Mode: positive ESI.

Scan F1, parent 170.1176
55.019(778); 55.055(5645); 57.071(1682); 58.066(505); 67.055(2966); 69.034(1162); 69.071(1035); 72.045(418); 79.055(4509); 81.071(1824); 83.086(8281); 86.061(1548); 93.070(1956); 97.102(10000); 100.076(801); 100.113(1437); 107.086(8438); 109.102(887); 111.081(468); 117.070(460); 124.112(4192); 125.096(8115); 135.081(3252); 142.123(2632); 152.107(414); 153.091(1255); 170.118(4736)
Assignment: Level 3: related to the [M+H-H2O]+ ion of Azelaic acid, O=C(O)CCCCCCCC(=O)O, with +HN -O (-0.9840 Da). 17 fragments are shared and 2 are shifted. Ion formula C9H16NO2+. Treat the relationship as a lead only. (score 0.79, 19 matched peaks). CE 30.

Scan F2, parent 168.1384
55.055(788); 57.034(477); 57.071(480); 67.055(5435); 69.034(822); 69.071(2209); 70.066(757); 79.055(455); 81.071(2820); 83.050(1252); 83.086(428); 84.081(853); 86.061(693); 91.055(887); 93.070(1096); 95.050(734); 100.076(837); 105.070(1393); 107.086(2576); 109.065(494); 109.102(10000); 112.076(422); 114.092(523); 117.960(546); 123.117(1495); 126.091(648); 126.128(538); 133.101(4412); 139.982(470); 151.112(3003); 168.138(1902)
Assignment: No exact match. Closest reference: 3-hydroxy-4-decenoic acid, CCCCCC=CC(O)CC(=O)O ([M+H-H2O]+ 169.1223), shifted by -0.9840 (+HN -O). 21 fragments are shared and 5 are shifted. Ion formula C10H18NO+. Reads as O replaced by NH (such as acid to amide). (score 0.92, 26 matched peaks). CE 30.

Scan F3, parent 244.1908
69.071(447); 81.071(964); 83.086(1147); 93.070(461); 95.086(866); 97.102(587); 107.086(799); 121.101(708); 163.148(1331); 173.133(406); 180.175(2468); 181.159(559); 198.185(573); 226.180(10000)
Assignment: Ion C13H26NO3+, likely [M+H]+ of C13H25NO3; structure open. CE 30.
Possible structures for C13H25NO3 [M+H]+ (probability): 13-amino-13-oxotridecanoic acid, NC(=O)CCCCCCCCCCCC(=O)O (in silico), p=0.21 | not listed, p=0.79

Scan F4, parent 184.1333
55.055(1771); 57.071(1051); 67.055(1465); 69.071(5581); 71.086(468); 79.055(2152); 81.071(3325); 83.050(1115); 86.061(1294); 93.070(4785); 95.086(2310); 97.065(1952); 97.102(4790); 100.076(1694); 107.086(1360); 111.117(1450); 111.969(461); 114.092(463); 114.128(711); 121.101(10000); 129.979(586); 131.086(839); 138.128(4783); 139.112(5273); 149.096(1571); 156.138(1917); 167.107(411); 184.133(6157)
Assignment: Composition C10H18NO2+; not identified further. CE 30.

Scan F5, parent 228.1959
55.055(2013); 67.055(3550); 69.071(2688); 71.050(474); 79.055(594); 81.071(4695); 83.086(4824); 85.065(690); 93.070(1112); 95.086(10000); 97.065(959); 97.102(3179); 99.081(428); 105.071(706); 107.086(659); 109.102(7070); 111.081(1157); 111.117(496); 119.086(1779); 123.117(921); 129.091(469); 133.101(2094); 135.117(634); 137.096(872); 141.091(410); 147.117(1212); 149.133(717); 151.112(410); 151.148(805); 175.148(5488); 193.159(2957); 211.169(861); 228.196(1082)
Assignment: Composition C13H26NO2+; not identified further. Likely class: Fatty Acyls. CE 30.

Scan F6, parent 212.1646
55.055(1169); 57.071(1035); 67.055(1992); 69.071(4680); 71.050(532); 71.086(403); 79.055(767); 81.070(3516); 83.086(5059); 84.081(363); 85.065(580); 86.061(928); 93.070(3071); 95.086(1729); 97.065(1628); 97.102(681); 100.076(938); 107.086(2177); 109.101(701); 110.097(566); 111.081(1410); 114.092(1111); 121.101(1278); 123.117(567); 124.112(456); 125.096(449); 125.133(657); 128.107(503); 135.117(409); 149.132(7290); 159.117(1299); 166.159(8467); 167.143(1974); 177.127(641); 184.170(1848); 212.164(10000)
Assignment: Composition C12H22NO2+; not identified further. CE 30.
Possible structures (probability): azacyclotridecane-2,13-dione, O=C1CCCCCCCCCCC(=O)N1 as [M+H]+, p=0.16 | 12-amino-12-oxododecanoic acid, NC(=O)CCCCCCCCCCC(=O)O as [M+H-H2O]+ (in silico), p=0.09 | not listed, p=0.75

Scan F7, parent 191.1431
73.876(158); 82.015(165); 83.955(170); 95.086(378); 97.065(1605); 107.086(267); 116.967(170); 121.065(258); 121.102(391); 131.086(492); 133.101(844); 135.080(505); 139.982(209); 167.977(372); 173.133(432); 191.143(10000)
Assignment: Composition C13H19O+; not identified further. CE 30.

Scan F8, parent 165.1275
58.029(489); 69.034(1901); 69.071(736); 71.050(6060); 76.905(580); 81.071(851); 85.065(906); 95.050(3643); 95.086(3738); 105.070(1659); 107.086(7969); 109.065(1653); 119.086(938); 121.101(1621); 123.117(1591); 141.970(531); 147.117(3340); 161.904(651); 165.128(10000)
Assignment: Composition C11H17O+; not identified further. CE 30.

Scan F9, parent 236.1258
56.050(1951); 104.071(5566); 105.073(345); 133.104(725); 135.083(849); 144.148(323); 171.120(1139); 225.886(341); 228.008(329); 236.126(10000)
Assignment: Composition C11H19NNaO3+; not identified further. This ion alone may not settle the call. CE 30.

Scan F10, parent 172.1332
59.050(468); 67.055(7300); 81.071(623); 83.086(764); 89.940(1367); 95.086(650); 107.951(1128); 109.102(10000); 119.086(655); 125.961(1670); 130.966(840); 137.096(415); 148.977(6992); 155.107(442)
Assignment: Ion C9H18NO2+, likely [M+NH4]+ of C9H14O2; structure open. CE 30.

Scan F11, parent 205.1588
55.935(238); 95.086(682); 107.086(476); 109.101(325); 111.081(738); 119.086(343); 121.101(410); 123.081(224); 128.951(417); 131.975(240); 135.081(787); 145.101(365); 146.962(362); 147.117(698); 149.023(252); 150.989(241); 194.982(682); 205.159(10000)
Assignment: Composition C14H21O+; not identified further. CE 30.

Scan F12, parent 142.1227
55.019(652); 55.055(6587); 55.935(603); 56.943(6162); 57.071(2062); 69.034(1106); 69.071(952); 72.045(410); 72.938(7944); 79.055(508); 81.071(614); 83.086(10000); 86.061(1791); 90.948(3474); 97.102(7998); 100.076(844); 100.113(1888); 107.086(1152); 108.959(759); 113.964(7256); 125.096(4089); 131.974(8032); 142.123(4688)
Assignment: Composition C8H16NO+; not identified further. May be an in-source fragment. CE 30.

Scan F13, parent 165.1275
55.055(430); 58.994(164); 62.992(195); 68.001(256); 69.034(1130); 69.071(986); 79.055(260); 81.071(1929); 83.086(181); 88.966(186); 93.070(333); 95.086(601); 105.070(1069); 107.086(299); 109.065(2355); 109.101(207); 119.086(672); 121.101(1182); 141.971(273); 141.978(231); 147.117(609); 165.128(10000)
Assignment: Composition C11H17O+; not identified further. CE 30.

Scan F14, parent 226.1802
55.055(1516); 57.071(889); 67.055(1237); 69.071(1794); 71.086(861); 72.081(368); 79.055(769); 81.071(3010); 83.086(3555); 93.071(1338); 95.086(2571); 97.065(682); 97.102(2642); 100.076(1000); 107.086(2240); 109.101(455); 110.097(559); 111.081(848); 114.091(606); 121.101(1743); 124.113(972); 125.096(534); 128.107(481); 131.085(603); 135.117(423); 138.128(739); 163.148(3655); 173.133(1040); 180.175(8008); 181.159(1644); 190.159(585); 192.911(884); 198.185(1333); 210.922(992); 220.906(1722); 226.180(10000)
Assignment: Composition C13H24NO2+; not identified further. CE 30.

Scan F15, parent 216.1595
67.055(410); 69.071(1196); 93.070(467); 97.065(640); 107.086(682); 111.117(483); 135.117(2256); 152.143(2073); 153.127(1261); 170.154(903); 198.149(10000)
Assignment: Ion C11H22NO3+, likely [M+H]+ of C11H21NO3; structure open. CE 30.
Possible structures for C11H21NO3 [M+H]+ (probability): 11-amino-11-oxoundecanoic acid, NC(=O)CCCCCCCCCC(=O)O (in silico), p=0.19 | 11-amino-2-oxoundecanoic acid, NCCCCCCCCCC(=O)C(=O)O, p=0.03 | not listed, p=0.78

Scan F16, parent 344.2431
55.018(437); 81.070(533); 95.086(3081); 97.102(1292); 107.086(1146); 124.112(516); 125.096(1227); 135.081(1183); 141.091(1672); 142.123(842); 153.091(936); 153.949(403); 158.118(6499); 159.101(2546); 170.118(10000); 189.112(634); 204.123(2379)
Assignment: Ion C18H34NO5+, likely [M+H]+ of C18H33NO5; structure open. CE 30.
Possible structures for C18H33NO5 [M+H]+ (probability): CCCCCCCCC(=O)OOC(=O)CCCCCCCC(N)=O (in silico), p=0.13 | not listed, p=0.87

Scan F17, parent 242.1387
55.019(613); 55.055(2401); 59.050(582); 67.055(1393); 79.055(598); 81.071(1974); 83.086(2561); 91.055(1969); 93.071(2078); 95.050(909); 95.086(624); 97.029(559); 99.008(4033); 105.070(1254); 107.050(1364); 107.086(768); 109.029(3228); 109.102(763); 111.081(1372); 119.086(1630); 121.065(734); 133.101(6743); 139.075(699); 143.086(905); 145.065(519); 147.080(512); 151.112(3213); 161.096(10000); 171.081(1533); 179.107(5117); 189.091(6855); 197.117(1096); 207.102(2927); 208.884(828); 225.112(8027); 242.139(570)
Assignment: Composition C12H20NO4+; not identified further. CE 30.

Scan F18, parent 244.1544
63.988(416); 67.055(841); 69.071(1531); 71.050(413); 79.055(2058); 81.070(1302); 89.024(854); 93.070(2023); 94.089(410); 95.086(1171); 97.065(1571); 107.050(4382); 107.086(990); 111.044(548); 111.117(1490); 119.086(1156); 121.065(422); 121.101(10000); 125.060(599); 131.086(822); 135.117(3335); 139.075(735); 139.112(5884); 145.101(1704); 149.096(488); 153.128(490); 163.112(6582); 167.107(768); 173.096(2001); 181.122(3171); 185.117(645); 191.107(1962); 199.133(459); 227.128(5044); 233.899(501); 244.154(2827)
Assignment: Composition C12H22NO4+; not identified further. CE 30.
